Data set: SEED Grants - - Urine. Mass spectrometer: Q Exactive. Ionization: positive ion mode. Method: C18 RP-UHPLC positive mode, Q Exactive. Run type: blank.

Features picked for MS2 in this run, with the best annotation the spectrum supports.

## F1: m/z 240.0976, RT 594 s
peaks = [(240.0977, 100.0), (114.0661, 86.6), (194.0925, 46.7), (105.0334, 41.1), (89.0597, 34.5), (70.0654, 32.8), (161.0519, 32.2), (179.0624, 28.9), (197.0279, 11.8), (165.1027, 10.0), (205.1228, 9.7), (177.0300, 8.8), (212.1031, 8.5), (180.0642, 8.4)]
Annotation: Tentative composition C10H14N3O4+. Confidence 0.62.

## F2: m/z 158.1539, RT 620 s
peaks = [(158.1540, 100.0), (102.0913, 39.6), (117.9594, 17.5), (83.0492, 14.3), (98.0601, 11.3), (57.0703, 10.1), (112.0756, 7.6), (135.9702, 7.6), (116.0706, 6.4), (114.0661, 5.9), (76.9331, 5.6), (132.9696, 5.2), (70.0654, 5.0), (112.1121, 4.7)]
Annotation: Ion C9H20NO+, likely [M+H]+ of C9H19NO; structure open. Confidence 0.97.

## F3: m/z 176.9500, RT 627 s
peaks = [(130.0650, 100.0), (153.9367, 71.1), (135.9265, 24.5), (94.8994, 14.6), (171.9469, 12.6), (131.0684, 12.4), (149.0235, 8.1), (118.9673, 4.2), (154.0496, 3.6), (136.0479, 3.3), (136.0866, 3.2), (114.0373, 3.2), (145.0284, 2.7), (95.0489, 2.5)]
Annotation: No confident match or formula.

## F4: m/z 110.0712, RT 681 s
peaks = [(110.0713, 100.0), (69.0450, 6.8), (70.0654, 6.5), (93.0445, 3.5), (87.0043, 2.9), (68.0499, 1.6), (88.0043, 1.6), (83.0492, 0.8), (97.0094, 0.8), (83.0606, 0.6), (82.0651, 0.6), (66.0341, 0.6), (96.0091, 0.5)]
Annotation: Ion formula C5H8N3+; adduct and structure open. Confidence 1.00.

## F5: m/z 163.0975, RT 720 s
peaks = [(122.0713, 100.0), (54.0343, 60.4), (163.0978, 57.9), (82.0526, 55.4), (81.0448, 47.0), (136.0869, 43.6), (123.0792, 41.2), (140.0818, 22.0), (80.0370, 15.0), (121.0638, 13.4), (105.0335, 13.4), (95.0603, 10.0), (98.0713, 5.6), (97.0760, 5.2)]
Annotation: Ion formula C8H11N4+; adduct and structure open. Confidence 1.00.
